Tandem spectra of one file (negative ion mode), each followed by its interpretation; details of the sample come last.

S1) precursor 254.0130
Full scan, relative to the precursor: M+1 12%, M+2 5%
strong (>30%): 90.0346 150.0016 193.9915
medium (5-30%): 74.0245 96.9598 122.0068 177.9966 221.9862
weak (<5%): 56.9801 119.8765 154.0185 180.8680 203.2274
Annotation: Composition C10H8NO5S-; not identified further. Eluted at 610 s. Energy setting: 35.

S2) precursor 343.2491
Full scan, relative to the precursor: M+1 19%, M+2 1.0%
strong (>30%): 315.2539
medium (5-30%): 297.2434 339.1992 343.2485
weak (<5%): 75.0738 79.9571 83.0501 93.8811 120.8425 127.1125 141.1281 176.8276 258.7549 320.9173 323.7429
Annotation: Composition C19H35O5-; not identified further. Eluted at 613 s. Energy setting: 35.

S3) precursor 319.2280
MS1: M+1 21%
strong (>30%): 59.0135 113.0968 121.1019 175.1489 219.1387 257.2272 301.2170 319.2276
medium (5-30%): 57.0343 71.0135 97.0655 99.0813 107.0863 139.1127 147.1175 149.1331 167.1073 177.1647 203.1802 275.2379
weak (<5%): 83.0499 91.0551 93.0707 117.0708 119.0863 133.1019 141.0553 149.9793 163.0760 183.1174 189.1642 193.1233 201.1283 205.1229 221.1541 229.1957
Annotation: C20H32O3, seen as [M-H]-: FA 20:4;O. Eluted at 628 s. Energy setting: 35.

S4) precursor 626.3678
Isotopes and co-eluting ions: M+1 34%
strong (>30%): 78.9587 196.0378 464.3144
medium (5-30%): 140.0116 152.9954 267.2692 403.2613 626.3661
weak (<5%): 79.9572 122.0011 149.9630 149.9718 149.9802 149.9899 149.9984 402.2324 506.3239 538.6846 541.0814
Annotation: The ion is best explained as C29H57NO11P-. Eluted at 623 s. Energy setting: 35.

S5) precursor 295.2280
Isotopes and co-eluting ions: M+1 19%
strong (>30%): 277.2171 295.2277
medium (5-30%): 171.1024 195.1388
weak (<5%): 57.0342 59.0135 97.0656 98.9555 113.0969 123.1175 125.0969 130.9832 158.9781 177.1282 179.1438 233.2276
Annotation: Composition C18H31O3-; not identified further. Eluted at 625 s. Energy setting: 35.

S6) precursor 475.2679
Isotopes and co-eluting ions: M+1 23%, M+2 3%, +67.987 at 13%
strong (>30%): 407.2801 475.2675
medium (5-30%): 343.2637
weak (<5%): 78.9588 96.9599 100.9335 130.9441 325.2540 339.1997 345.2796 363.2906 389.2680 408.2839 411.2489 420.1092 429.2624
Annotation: Composition C25H40NaO7-; not identified further. This ion alone may not settle the call. Eluted at 612 s. Energy setting: 35.

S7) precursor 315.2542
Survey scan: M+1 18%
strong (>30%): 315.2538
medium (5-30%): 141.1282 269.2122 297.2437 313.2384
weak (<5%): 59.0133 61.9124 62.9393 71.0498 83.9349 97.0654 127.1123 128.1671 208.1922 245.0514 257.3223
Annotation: Composition C18H35O4-; not identified further. May be an in-source fragment. Eluted at 617 s. Energy setting: 35.

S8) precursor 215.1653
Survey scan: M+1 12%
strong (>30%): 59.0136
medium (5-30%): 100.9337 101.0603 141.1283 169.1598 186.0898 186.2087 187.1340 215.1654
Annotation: Composition C12H23O3-; not identified further. Eluted at 604 s. Energy setting: 35.

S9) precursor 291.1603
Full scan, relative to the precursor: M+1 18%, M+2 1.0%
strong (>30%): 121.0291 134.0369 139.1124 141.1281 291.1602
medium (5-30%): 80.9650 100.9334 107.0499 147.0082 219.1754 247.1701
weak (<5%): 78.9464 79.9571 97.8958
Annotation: Composition C17H23O4-; not identified further. Eluted at 623 s. Energy setting: 35.

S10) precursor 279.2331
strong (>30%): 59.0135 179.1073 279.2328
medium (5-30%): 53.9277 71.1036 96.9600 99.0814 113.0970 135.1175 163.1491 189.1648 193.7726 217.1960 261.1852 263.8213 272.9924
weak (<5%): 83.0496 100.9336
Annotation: C18H31O2-; most likely C18H32O2 as [M-H]-. No structure assigned. Class: Fatty Acyls. Eluted at 605 s. Energy setting: 35.

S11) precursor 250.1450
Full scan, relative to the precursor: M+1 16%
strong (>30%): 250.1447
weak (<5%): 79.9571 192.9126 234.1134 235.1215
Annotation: Composition C14H20NO3-; not identified further. Eluted at 628 s. Energy setting: 35.
Candidates for C14H21NO3 [M-H]-, with the chance of each: 2,6-Di-tert-butyl-4-nitrophenol, CC(C)(C)c1cc([N+](=O)[O-])cc(C(C)(C)C)c1O: 0.12 | 2,4-di-tert-butyl-6-nitrophenol, CC(C)(C)c1cc([N+](=O)[O-])c(O)c(C(C)(C)C)c1: 0.04 | not listed: 0.84

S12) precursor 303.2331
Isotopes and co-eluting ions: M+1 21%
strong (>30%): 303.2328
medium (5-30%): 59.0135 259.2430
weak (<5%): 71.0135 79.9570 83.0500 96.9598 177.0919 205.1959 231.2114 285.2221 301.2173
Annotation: FA 20:4, C20H32O2, [M-H]- (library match). The chain is known only by its carbons and double bonds. Eluted at 596 s. Energy setting: 35.

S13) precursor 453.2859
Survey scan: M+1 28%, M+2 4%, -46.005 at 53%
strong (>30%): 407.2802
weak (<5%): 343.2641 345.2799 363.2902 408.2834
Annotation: Composition C25H41O7-; not identified further. Eluted at 609 s. Energy setting: 35.

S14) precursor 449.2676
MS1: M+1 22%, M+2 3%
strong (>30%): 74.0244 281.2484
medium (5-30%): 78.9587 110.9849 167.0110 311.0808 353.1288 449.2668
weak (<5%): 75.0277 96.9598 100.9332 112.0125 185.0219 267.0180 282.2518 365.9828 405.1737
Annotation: C22H42O7P-; most likely C22H43O7P as [M-H]-. No structure assigned. Class: Glycerophospholipids. Eluted at 610 s. Energy setting: 35.
Candidates for C22H43O7P [M-H]-, with the chance of each: CCCCCCCCC=CCCCCCCCC(=O)OCC(O)COP(=O)(O)OC: 0.47 | CCCCCCCCC=CCCCCCCCC(=O)OC(CO)COP(=O)(O)OC: 0.17 | (2-methoxy-3-phosphonooxypropyl) (Z)-octadec-9-enoate, CCCCCCCCC=CCCCCCCCC(=O)OCC(COP(=O)(O)O)OC: 0.04 | not listed: 0.32

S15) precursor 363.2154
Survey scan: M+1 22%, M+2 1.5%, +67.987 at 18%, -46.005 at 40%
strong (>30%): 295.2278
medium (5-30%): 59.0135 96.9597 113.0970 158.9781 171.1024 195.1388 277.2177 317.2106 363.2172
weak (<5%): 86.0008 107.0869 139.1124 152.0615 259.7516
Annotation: Composition C19H32NaO5-; not identified further. This ion alone may not settle the call. Eluted at 628 s. Energy setting: 35.

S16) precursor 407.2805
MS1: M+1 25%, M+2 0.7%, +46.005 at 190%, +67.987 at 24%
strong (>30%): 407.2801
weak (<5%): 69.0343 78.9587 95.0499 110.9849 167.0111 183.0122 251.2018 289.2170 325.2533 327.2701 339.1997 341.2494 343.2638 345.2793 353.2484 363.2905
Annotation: cholic acid, CC(CCC(=O)O)C1CCC2C3C(O)CC4CC(O)CCC4(C)C3CC(O)C12C or a close isomer (C24H40O5, [M-H]-). Class: Steroids and steroid derivatives. Eluted at 610 s. Energy setting: 35.
Candidates for C24H40O5 [M-H]-, with the chance of each: cholic acid, CC(CCC(=O)O)C1CCC2C3C(O)CC4CC(O)CCC4(C)C3CC(O)C12C: 0.36 | 3alpha,11beta,12beta-Trihydroxy-5beta-cholan-24-oic Acid, CC(CCC(=O)O)C1CCC2C3CCC4CC(O)CCC4(C)C3C(O)C(O)C12C: 0.14 | 1,3,12-Trihydroxycholan-24-oic acid, CC(CCC(=O)O)C1CCC2C3CCC4CC(O)CC(O)C4(C)C3CC(O)C12C: 0.06 | avicholic acid, CC(CCC(=O)O)C1C(O)CC2C3C(O)CC4CC(O)CCC4(C)C3CCC21C: 0.06 | not listed: 0.38

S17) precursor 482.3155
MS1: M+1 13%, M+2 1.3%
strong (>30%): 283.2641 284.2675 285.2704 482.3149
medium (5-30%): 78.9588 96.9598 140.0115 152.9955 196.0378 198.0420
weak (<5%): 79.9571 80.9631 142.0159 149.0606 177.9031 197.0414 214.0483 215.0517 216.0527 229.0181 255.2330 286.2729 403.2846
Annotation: Unknown. Eluted at 601 s. Energy setting: 35.

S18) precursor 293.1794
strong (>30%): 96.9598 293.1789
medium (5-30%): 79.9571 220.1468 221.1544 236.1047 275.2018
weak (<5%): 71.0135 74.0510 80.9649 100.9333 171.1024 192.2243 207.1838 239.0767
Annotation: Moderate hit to Myristyl sulfate, CCCCCCCCCCCCCCOS(=O)(=O)O; C14H30O4S as [M-H]-. The formula is firmer than the structure. The spectrum does not place double bonds or branches. Eluted at 614 s. Energy setting: 35.

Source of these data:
Organism or sample type: Homo sapiens
Acquired on: Thermo Fusion Tribrid Orbitrap
Material: colon biopsy
Clinical group: ulcerative colitis
Treatment: before FMT-AID
This injection: factor: Pre-FMT; chromatography: Reversed phase; ACQUITY UPLC CSH C18 (100 x 1 mm, 1.7 um)
Project: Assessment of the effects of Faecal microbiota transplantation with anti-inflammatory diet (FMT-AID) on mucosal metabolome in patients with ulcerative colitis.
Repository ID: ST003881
